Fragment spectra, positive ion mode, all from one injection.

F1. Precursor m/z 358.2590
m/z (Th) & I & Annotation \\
60.081 & 171 & C3H10N+ \\
69.070 & 73 & C5H9+ \\
72.081 & 545 & C4H10N+ \\
81.070 & 116 & C6H9+ \\
83.086 & 78 & C6H11+ \\
85.029 & 412 & C4H5O2+ \\
95.086 & 236 & C7H11+ \\
137.133 & 102 & C10H17+ \\
161.133 & 168 & C12H17+ (loss of C7H19NO5) \\
179.143 & 146 & C12H19O+ (loss of C7H17NO4) \\
197.154 & 147 & C12H21O2+ (loss of C7H15NO3) \\
324.290 & 1000 &  \\
341.316 & 874 &  \\
358.259 & 892 & C19H36NO5+ precursor \\
Call: Lipid: CAR 12:1;O (C19H35NO5, [M+H]+). Only the carbons, unsaturation and extra oxygens of the chain are known. Elutes at 238 s.

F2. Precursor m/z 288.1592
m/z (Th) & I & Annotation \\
69.070 & 30 &  \\
84.081 & 38 &  \\
86.096 & 34 &  \\
112.076 & 72 & C6H10NO+ (loss of C11H12O2) \\
137.060 & 212 & C8H9O2+ (loss of C9H13NO) \\
143.049 & 38 &  \\
160.052 & 22 &  \\
171.044 & 35 &  \\
175.076 & 53 & C11H11O2+ (loss of C6H11NO) \\
203.071 & 1000 & C12H11O3+ (loss of C5H11N) \\
204.074 & 137 &  \\
288.159 & 646 & C17H22NO3+ precursor \\
Call: Ion formula C17H22NO3+; adduct and structure open. Class: Phenols. Elutes at 242 s.

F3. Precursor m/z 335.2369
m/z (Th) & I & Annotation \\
85.065 & 107 & C5H9O+ \\
95.086 & 120 & C7H11+ \\
119.086 & 107 & C9H11+ \\
183.117 & 111 & C14H15+ (loss of C10H16O) \\
209.133 & 1000 & C16H17+ (loss of C8H14O) \\
210.136 & 172 &  \\
227.143 & 692 & C16H19O+ (loss of C8H12) \\
228.147 & 102 &  \\
235.148 & 126 & C18H19+ (loss of C6H12O) \\
253.158 & 181 & C18H21O+ (loss of C6H10) \\
291.211 & 97 & C22H27+ (loss of C2H4O) \\
317.226 & 731 & C24H29+ (loss of H2O) \\
318.230 & 190 &  \\
335.237 & 938 & C24H31O+ precursor \\
Call: Ion formula probably C24H31O+. May be an in-source fragment. Elutes at 243 s.

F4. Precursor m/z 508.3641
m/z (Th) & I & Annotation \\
100.076 & 1000 & C5H10NO+ \\
101.060 & 101 & C5H9O2+ \\
118.086 & 301 & C5H12NO2+ \\
199.148 & 57 & C15H19+ \\
200.128 & 156 & C10H18NO3+ \\
209.133 & 88 & C16H17+ \\
213.164 & 75 & C16H21+ \\
227.143 & 69 & C16H19O+ \\
319.242 & 104 &  \\
337.252 & 203 &  \\
338.256 & 57 &  \\
454.331 & 467 & C29H44NO3+ (loss of 3 H2O) \\
455.335 & 140 &  \\
472.342 & 94 & C29H46NO4+ (loss of 2 H2O) \\
Call: Ion C29H50NO6+, likely [M+H]+ of C29H49NO6; structure open. Class: Steroids and steroid derivatives. Elutes at 243 s.

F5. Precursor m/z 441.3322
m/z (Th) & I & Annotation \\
69.070 & 64 &  \\
83.086 & 50 & C6H11+ \\
84.081 & 1000 & C5H10N+ \\
85.084 & 36 &  \\
90.977 & 42 &  \\
95.086 & 64 & C7H11+ \\
109.102 & 40 & C8H13+ \\
129.102 & 85 & C6H13N2O+ \\
130.087 & 148 & C6H12NO2+ \\
133.102 & 51 &  \\
147.113 & 62 & C6H15N2O2+ \\
151.076 & 40 & C9H11O2+ \\
378.301 & 56 & C23H40NO3+ (loss of CH5NO2) \\
441.332 & 241 & C24H45N2O5+ precursor \\
Call: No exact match. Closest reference: FA 16:1 amide of lysine ([M+H]+ 383.3268), shifted by +58.0055 (+C2H2O2). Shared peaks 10, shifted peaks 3. So [M+H]+ of C24H44N2O5. The scaffold is a hypothesis. Elutes at 248 s.

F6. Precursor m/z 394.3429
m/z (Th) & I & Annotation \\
69.070 & 20 &  \\
72.081 & 47 & C4H10N+ \\
81.070 & 25 &  \\
91.890 & 24 &  \\
95.086 & 24 &  \\
100.076 & 1000 & C5H10NO+ \\
101.079 & 59 &  \\
171.149 & 27 &  \\
278.248 & 81 & C18H32NO+ (loss of C5H12N2O) \\
288.143 & 21 &  \\
377.316 & 36 &  \\
394.343 & 803 & C23H44N3O2+ precursor \\
Call: Ion C23H44N3O2+, likely [M+H]+ of C23H43N3O2; structure open. Elutes at 251 s.
Chance of each structure for C23H43N3O2 [M+H]+: CCCCCC=CCC=CCCCC(=O)NCCCCNCCCNC(C)=O (in silico): 0.15; not listed: 0.85

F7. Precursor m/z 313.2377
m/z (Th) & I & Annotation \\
67.054 & 181 & C5H7+ \\
71.086 & 352 & C5H11+ \\
83.086 & 164 & C6H11+ \\
93.070 & 154 & C7H9+ \\
95.086 & 218 & C7H11+ \\
99.080 & 330 & C6H11O+ \\
107.086 & 195 & C8H11+ \\
109.101 & 230 & C8H13+ \\
135.117 & 176 & C10H15+ (loss of C8H18O4) \\
141.128 & 567 &  \\
169.122 & 257 & C10H17O2+ (loss of C8H16O2) \\
277.216 & 542 & C18H29O2+ (loss of 2 H2O) \\
295.227 & 1000 & C18H31O3+ (loss of H2O) \\
296.230 & 170 &  \\
Call: Level 3: related to FA 18:2;O, with +O (+15.9949 Da). (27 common, 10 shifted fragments) Likely C18H32O4, observed as [M+H]+. The formula is firmer than the structure. Elutes at 254 s.

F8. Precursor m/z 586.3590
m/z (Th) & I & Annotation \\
81.070 & 83 & C6H9+ \\
95.086 & 69 & C7H11+ \\
135.117 & 94 & C10H15+ \\
141.019 & 244 & C6H5O4+ \\
147.117 & 64 & C11H15+ \\
149.133 & 76 & C11H17+ \\
161.133 & 100 & C12H17+ \\
175.148 & 87 & C13H19+ \\
201.164 & 90 & C15H21+ \\
215.179 & 91 & C16H23+ \\
247.169 & 66 & C16H23O2+ \\
339.268 & 86 &  \\
357.279 & 1000 & C24H37O2+ \\
358.282 & 274 &  \\
Call: Ion C30H52NO10+, likely [M+NH4]+ of C30H48O10; structure open. Class: Steroids and steroid derivatives. Elutes at 254 s.
Chance of each structure for C30H48O10 [M+NH4]+: CC(CCC(=O)O)C1CCC2C3C(O)CC4CC(OC5OC(C(=O)O)C(O)C(O)C5O)CCC4(C)C3CCC12C: 0.14; chenodeoxycholoyl-24-O-(beta-glucuronate), CC(CCC(=O)OC1OC(C(=O)O)C(O)C(O)C1O)C1CCC2C3C(O)CC4CC(O)CCC4(C)C3CCC12C: 0.11; hyodeoxycholate 6-O-(beta-glucuronate), CC(CCC(=O)O)C1CCC2C3CC(OC4OC(C(=O)O)C(O)C(O)C4O)C4CC(O)CCC4(C)C3CCC12C: 0.06; deoxycholic acid 3-glucuronide, CC(CCC(=O)O)C1CCC2C3CCC4CC(OC5OC(C(=O)O)C(O)C(O)C5O)CCC4(C)C3CC(O)C12C: 0.05; not listed: 0.64

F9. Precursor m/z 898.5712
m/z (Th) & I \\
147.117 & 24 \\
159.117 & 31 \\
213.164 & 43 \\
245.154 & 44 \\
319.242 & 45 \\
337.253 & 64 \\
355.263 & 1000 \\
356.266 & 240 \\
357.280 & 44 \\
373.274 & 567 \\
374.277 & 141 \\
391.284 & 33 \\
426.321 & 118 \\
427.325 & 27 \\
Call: Unknown. Elutes at 258 s.

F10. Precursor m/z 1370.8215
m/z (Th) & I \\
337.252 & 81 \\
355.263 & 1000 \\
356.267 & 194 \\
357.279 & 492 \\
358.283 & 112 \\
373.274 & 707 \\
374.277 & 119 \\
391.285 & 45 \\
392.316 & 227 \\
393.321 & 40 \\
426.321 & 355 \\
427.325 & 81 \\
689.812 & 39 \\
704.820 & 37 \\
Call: Unknown. Elutes at 259 s.

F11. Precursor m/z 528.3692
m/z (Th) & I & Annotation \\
81.070 & 103 & C6H9+ \\
89.060 & 110 &  \\
118.086 & 151 & C5H12NO2+ \\
121.065 & 1000 & C8H9O+ \\
122.068 & 117 &  \\
138.092 & 614 & C8H12NO+ \\
159.117 & 153 & C12H15+ \\
213.164 & 169 & C16H21+ \\
220.133 & 369 & C13H18NO2+ \\
227.143 & 130 & C16H19O+ \\
319.242 & 126 & C24H31+ \\
337.253 & 238 & C24H33O+ (loss of C8H17NO4) \\
474.336 & 411 & C32H44NO2+ (loss of 3 H2O) \\
475.339 & 234 &  \\
Call: Ion C32H50NO5+, likely [M+H]+ of C32H49NO5; structure open. Class: Steroids and steroid derivatives. Elutes at 262 s.
Chance of each structure for C32H49NO5 [M+H]+: CC(CCC(=O)NCCc1ccc(O)cc1)C1CCC2C3C(O)C(O)C4CC(O)CCC4(C)C3CCC12C (in silico): 0.21; not listed: 0.79

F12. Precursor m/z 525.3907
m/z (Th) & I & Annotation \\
76.040 & 131 &  \\
97.101 & 141 & C7H13+ \\
145.101 & 220 & C11H13+ \\
159.117 & 182 & C12H15+ \\
213.164 & 153 & C16H21+ \\
227.179 & 216 & C17H23+ \\
241.195 & 189 & C18H25+ \\
253.195 & 307 & C19H25+ \\
255.211 & 133 & C19H27+ \\
379.299 & 411 & C27H39O+ (loss of C2H14N2O5) \\
454.331 & 1000 & C29H44NO3+ (loss of H9NO3) \\
455.335 & 329 &  \\
472.342 & 377 & C29H46NO4+ (loss of 2 H2O + NH3) \\
473.346 & 144 &  \\
Call: Level 3: related to the [M+NH4]+ ion of trihydroxycholestanoic acid, CC(CCCC(C)C1CCC2C3C(O)CC4CC(O)CCC4(C)C3CC(O)C12C)C(=O)O, with +C2H3NO (+57.0215 Da). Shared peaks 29, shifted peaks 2. Formula C29H49NO6, [M+NH4]+. Treat the relationship as a lead only. Elutes at 274 s.

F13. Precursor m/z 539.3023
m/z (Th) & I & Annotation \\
51.038 & 57 &  \\
69.070 & 61 & C5H9+ \\
91.891 & 67 &  \\
95.086 & 57 & C7H11+ \\
116.130 & 53 &  \\
133.101 & 56 & C10H13+ \\
142.939 & 167 &  \\
165.091 & 127 & C10H13O2+ \\
166.086 & 59 &  \\
345.205 & 65 & C19H30NaO4+ (loss of C8H18O3S) \\
440.177 & 54 &  \\
441.333 & 268 &  \\
459.344 & 1000 & C27H48NaO4+ (loss of SO3) \\
460.347 & 351 &  \\
Call: Ion C27H48NaO7S+, likely [M+Na]+ of C27H48O7S; structure open. Class: Steroids and steroid derivatives. Elutes at 276 s.

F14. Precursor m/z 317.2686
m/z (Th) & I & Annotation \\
55.055 & 273 & C4H7+ \\
57.070 & 297 & C4H9+ \\
69.070 & 841 & C5H9+ \\
81.070 & 450 & C6H9+ \\
83.086 & 964 & C6H11+ \\
95.086 & 458 & C7H11+ \\
97.101 & 1000 & C7H13+ \\
109.101 & 305 & C8H13+ \\
111.117 & 507 & C8H15+ \\
133.101 & 250 & C10H13+ (loss of C8H24O4) \\
147.117 & 274 & C11H15+ (loss of C7H22O4) \\
161.132 & 219 & C12H17+ (loss of C6H20O4) \\
245.226 & 587 & C18H29+ (loss of H8O4) \\
263.237 & 535 & C18H31O+ (loss of 3 H2O) \\
Call: Ion C18H37O4+, likely [M+H]+ of C18H36O4; structure open. Class: Fatty Acyls. Elutes at 279 s.

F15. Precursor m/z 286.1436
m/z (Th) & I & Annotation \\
56.050 & 81 & C3H6N+ \\
67.055 & 61 & C5H7+ \\
69.070 & 141 & C5H9+ \\
81.070 & 62 & C6H9+ \\
95.086 & 101 & C7H11+ (loss of C10H9NO3) \\
109.101 & 81 & C8H13+ (loss of C9H7NO3) \\
112.076 & 90 & C6H10NO+ (loss of C11H10O2) \\
135.044 & 185 & C8H7O2+ (loss of C9H13NO) \\
201.055 & 1000 & C12H9O3+ (loss of C5H11N) \\
202.059 & 123 &  \\
238.253 & 79 &  \\
268.263 & 490 &  \\
269.267 & 138 &  \\
286.144 & 680 & C17H20NO3+ precursor \\
Call: Ion formula C17H20NO3+; adduct and structure open. Class: Benzodioxoles. Elutes at 279 s.

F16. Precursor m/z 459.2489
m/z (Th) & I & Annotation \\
81.070 & 128 & C6H9+ \\
87.055 & 132 & C3H7N2O+ \\
91.892 & 112 &  \\
95.086 & 74 & C7H11+ \\
119.086 & 224 & C9H11+ \\
133.061 & 107 & C4H9N2O3+ \\
147.080 & 92 & C10H11O+ \\
165.091 & 80 & C10H13O2+ \\
193.123 & 345 & C12H17O2+ \\
231.137 & 97 & C15H19O2+ \\
299.200 & 422 & C20H27O2+ (loss of C5H8N2O4) \\
300.204 & 96 &  \\
327.196 & 1000 & C21H27O3+ (loss of C4H8N2O3) \\
328.199 & 320 &  \\
Call: Ion C25H35N2O6+, likely [M+H]+ of C25H34N2O6; structure open. Elutes at 282 s.
Chance of each structure for C25H34N2O6 [M+H]+: CCCCCc1cc(O)c2c(c1)OC(C)(C)C1CCC(C(=O)NC(CC(N)=O)C(=O)O)=CC21 (in silico): 0.14; C=C(C)C1CCC(C(=O)NC(CC(N)=O)C(=O)O)=CC1c1c(O)cc(CCCCC)cc1O (in silico): 0.06; not listed: 0.80

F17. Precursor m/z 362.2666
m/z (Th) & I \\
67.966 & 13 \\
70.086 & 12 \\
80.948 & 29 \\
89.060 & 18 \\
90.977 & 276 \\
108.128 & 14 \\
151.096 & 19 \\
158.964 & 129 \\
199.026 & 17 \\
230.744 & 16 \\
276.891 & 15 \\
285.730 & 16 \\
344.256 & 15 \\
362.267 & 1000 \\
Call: Unknown. Elutes at 286 s.

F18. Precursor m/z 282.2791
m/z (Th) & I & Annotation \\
57.070 & 92 & C4H9+ \\
69.070 & 219 & C5H9+ \\
81.070 & 168 & C6H9+ \\
83.086 & 122 & C6H11+ (loss of C12H25NO) \\
89.060 & 139 &  \\
91.890 & 92 &  \\
93.070 & 80 & C7H9+ (loss of C11H27NO) \\
95.085 & 121 & C7H11+ (loss of C11H25NO) \\
97.101 & 156 & C7H13+ (loss of C11H23NO) \\
109.101 & 166 & C8H13+ (loss of C10H23NO) \\
123.117 & 109 & C9H15+ (loss of C9H21NO) \\
133.086 & 94 &  \\
264.268 & 87 & C18H34N+ (loss of H2O) \\
282.279 & 1000 & C18H36NO+ precursor \\
Call: Ion formula C18H36NO+; adduct and structure open. Elutes at 293 s.

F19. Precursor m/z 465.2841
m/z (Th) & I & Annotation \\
69.070 & 61 & C5H9+ \\
83.086 & 65 & C6H11+ \\
95.085 & 65 & C7H11+ \\
97.101 & 103 & C7H13+ \\
121.101 & 58 & C9H13+ \\
135.117 & 61 & C10H15+ \\
145.029 & 139 & C9H5O2+ \\
151.076 & 69 & C9H11O2+ \\
177.055 & 1000 & C10H9O3+ \\
178.058 & 116 &  \\
195.066 & 200 & C10H11O4+ \\
217.195 & 113 & C16H25+ \\
235.206 & 93 & C16H27O+ \\
395.294 & 96 &  \\
Call: Ion C26H41O7+, likely [M+H]+ of C26H40O7; structure open. Elutes at 296 s.
Chance of each structure for C26H40O7 [M+H]+: COc1cc(C=CC(=O)OC(CCCCCCO)CCCCCCCCC(=O)O)ccc1O (in silico): 0.09; COc1cc(C=CC(=O)OCCCCCCC(O)CCCCCCCCC(=O)O)ccc1O (in silico): 0.03; not listed: 0.88

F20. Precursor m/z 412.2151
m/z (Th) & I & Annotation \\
76.022 & 99 & C2H6NS+ \\
105.070 & 60 & C8H9+ \\
118.032 & 87 & C4H8NOS+ \\
119.086 & 56 & C9H11+ \\
122.027 & 1000 & C3H8NO2S+ \\
130.050 & 126 & C5H8NO3+ \\
131.118 & 81 &  \\
133.101 & 100 & C10H13+ \\
146.027 & 81 & C5H8NO2S+ \\
147.081 & 77 & C10H11O+ \\
149.096 & 71 & C10H13O+ \\
164.038 & 486 & C5H10NO3S+ \\
189.128 & 112 & C13H17O+ \\
189.164 & 75 & C14H21+ \\
Call: Ion C21H34NO5S+, likely [M+H]+ of C21H33NO5S; structure open. Class: Carboxylic acids and derivatives. Elutes at 297 s.
Chance of each structure for C21H33NO5S [M+H]+: CCCCCCCC=CC=CC=CC(CC(=O)O)SCC(NC(C)=O)C(=O)O (in silico): 0.14; CCCCCC=CC=CC=CC(CCCC(=O)O)SCC(NC(C)=O)C(=O)O (in silico): 0.03; not listed: 0.83

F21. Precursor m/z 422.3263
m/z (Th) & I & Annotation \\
60.081 & 94 & C3H10N+ \\
67.054 & 50 & C5H7+ \\
69.070 & 71 & C5H9+ \\
81.070 & 83 & C6H9+ \\
85.028 & 1000 & C4H5O2+ \\
86.032 & 54 &  \\
90.977 & 94 &  \\
93.070 & 40 &  \\
95.086 & 104 & C7H11+ \\
97.101 & 72 & C7H13+ \\
109.101 & 61 & C8H13+ \\
121.101 & 59 & C9H13+ \\
195.123 & 50 &  \\
422.326 & 375 & C25H44NO4+ precursor \\
Call: Ion formula C25H44NO4+; adduct and structure open. Class: Fatty Acyls. Elutes at 310 s.

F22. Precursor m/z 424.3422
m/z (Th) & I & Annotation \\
55.055 & 35 &  \\
60.081 & 169 & C3H10N+ \\
69.070 & 76 & C5H9+ \\
81.070 & 27 &  \\
83.086 & 69 & C6H11+ \\
85.029 & 1000 & C4H5O2+ \\
86.032 & 46 &  \\
90.977 & 71 &  \\
95.086 & 32 &  \\
97.101 & 33 &  \\
144.102 & 36 &  \\
220.935 & 41 &  \\
355.263 & 45 &  \\
424.342 & 365 & C25H46NO4+ precursor \\
Call: Ion formula C25H46NO4+; adduct and structure open. Class: Fatty Acyls. Elutes at 314 s.

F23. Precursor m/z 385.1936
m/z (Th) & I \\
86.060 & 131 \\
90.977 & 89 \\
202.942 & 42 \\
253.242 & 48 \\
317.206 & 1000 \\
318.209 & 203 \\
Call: No annotation. Elutes at 321 s.

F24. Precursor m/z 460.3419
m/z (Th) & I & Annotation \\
69.070 & 64 & C5H9+ \\
81.070 & 104 & C6H9+ \\
95.085 & 116 & C7H11+ \\
109.101 & 108 & C8H13+ \\
119.086 & 259 & C9H11+ \\
133.101 & 71 & C10H13+ \\
151.075 & 1000 & C9H11O2+ \\
152.079 & 72 &  \\
159.117 & 109 & C12H15+ \\
161.133 & 77 & C12H17+ \\
165.091 & 331 & C10H13O2+ \\
191.107 & 465 & C12H15O2+ \\
192.110 & 82 &  \\
201.164 & 164 & C15H21+ \\
Call: Ion formula C28H46NO4+; adduct and structure open. Class: Prenol lipids. Elutes at 328 s.

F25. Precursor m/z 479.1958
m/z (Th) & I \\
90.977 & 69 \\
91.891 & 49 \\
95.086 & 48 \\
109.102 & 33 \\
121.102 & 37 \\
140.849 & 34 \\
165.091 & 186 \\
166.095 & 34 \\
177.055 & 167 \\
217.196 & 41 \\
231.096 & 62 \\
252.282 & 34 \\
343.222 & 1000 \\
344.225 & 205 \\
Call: Unknown. Elutes at 335 s.

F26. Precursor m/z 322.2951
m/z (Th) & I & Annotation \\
57.070 & 490 & C4H9+ \\
59.050 & 94 & C3H7O+ \\
62.060 & 212 &  \\
71.086 & 529 & C5H11+ \\
85.101 & 308 & C6H13+ \\
89.060 & 1000 &  \\
90.063 & 77 &  \\
107.070 & 128 & C4H11O3+ \\
107.967 & 109 &  \\
133.086 & 312 &  \\
151.097 & 794 & C6H15O4+ (loss of C11H25N) \\
165.112 & 123 & C7H17O4+ (loss of C10H23N) \\
281.258 & 86 &  \\
305.269 & 206 & C17H37O4+ (loss of NH3) \\
Call: Ion formula C17H40NO4+; adduct and structure open. Class: Organooxygen compounds. Elutes at 345 s.

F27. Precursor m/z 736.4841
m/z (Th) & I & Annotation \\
57.070 & 151 & C4H9+ \\
59.050 & 76 & C3H7O+ \\
71.086 & 264 & C5H11+ \\
85.101 & 167 & C6H13+ \\
87.044 & 382 & C4H7O2+ \\
89.060 & 213 & C4H9O2+ \\
103.039 & 1000 & C4H7O3+ \\
121.065 & 77 & C8H9O+ \\
131.071 & 126 & C6H11O3+ \\
133.086 & 127 & C6H13O3+ \\
147.066 & 82 & C6H11O4+ \\
165.091 & 72 & C10H13O2+ \\
247.206 & 151 & C17H27O+ \\
291.232 & 182 & C19H31O2+ \\
Call: Ion C37H70NO13+, likely [M+NH4]+ of C37H66O13; structure open. Class: Phenol ethers. Elutes at 347 s.
Chance of each structure for C37H66O13 [M+NH4]+: CCCCCCCCCc1ccc(OCCOCCOCCOCCOCCOCCOCCOCCOCCOCCOCC(=O)O)cc1: 0.45; CCC(C)CCC(CC)c1ccc(OCCOCCOCCOCCOCCOCCOCCOCCOCCOCCOCC(=O)O)cc1: 0.07; not listed: 0.48

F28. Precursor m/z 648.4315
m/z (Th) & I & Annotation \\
57.070 & 110 & C4H9+ \\
71.086 & 263 & C5H11+ \\
85.101 & 118 & C6H13+ \\
87.044 & 533 & C4H7O2+ \\
89.060 & 171 & C4H9O2+ \\
103.039 & 1000 & C4H7O3+ \\
121.065 & 131 & C8H9O+ \\
131.071 & 139 & C6H11O3+ \\
133.086 & 130 & C6H13O3+ \\
147.066 & 63 & C6H11O4+ \\
165.091 & 53 & C10H13O2+ \\
175.097 & 96 & C8H15O4+ \\
247.206 & 108 & C17H27O+ \\
291.232 & 154 & C19H31O2+ \\
Call: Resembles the [M+NH4]+ spectrum of Nonoxynol-9 (CCCCCCCCCc1ccc(OCCOCCOCCOCCOCCOCCOCCOCCOCCO)cc1, m/z 634.4525); the precursor differs by +O -H2. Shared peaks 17, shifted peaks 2. Ion C33H62NO11+, neutral C33H58O11. The formula is firmer than the structure. Elutes at 350 s.

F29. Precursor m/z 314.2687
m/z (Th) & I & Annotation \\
57.070 & 204 & C4H9+ \\
64.978 & 116 &  \\
71.086 & 108 & C5H11+ \\
76.040 & 1000 & C2H6NO2+ \\
81.070 & 99 & C6H9+ \\
85.102 & 117 & C6H13+ \\
90.977 & 254 &  \\
91.892 & 65 &  \\
95.086 & 215 & C7H11+ \\
109.101 & 115 & C8H13+ \\
140.108 & 63 & C8H14NO+ (loss of C10H22O2) \\
178.958 & 88 &  \\
256.950 & 66 &  \\
291.690 & 77 &  \\
Call: [M+H]+ of C18H35NO3: N-palmitoylglycine, CCCCCCCCCCCCCCCC(=O)NCC(=O)O, or an isomer much like it. Class: Carboxylic acids and derivatives. Elutes at 373 s.
Chance of each structure for C18H35NO3 [M+H]+: N-palmitoylglycine, CCCCCCCCCCCCCCCC(=O)NCC(=O)O: 0.94; not listed: 0.06

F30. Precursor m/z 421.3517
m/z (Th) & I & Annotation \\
80.948 & 311 &  \\
81.070 & 56 & C6H9+ \\
82.945 & 104 &  \\
89.060 & 1000 &  \\
90.977 & 285 &  \\
91.892 & 65 &  \\
133.086 & 561 &  \\
151.097 & 49 & C6H15O4+ \\
158.964 & 124 &  \\
177.112 & 82 &  \\
195.123 & 200 & C8H19O5+ \\
216.923 & 120 &  \\
226.952 & 96 &  \\
239.149 & 281 & C10H23O6+ (loss of C13H26) \\
Call: Ion C23H49O6+, likely [M+H]+ of C23H48O6; structure open. Class: Organooxygen compounds. Elutes at 378 s.
Chance of each structure for C23H48O6 [M+H]+: 2-[2-[2-[2-(2-tridecoxyethoxy)ethoxy]ethoxy]ethoxy]ethanol, CCCCCCCCCCCCCOCCOCCOCCOCCOCCO: 0.30; not listed: 0.70

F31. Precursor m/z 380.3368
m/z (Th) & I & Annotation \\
72.081 & 43 &  \\
85.101 & 52 & C6H13+ \\
89.060 & 371 &  \\
90.977 & 106 &  \\
100.076 & 1000 &  \\
107.967 & 112 &  \\
118.086 & 102 &  \\
133.086 & 192 &  \\
158.964 & 58 &  \\
177.112 & 54 &  \\
184.889 & 96 &  \\
195.123 & 373 & C8H19O5+ (loss of C12H27N) \\
205.201 & 39 &  \\
336.228 & 37 &  \\
Call: Ion formula C20H46NO5+; adduct and structure open. Class: Organooxygen compounds. Elutes at 386 s.

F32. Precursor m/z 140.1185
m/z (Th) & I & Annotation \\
56.050 & 92 & C3H6N+ (loss of C4H8N2) \\
58.066 & 138 & C3H8N+ (loss of C4H6N2) \\
59.061 & 85 & C2H7N2+ (loss of C5H7N) \\
82.065 & 224 & C5H8N+ (loss of C2H6N2) \\
95.060 & 412 & C5H7N2+ (loss of C2H7N) \\
97.076 & 167 & C5H9N2+ (loss of C2H5N) \\
98.071 & 1000 & C4H8N3+ (loss of C3H6) \\
98.096 & 178 & C6H12N+ (loss of CH2N2) \\
99.055 & 139 &  \\
99.092 & 513 & C5H11N2+ (loss of C2H3N) \\
116.972 & 201 &  \\
122.071 & 470 &  \\
123.092 & 135 & C7H11N2+ (loss of NH3) \\
140.118 & 286 & C7H14N3+ precursor \\
Call: Ion formula C7H14N3+; adduct and structure open. Elutes at 491 s.

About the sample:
Organism or sample type: Homo sapiens
Instrument: Q Exactive
Preparation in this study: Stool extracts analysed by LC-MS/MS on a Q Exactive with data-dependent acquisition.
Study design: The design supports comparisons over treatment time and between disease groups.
Time: week 0
Material: feces
Clinical group: inflammatory bowel disease
Study: Untargeted Metabolomics Samples UCSD
Repository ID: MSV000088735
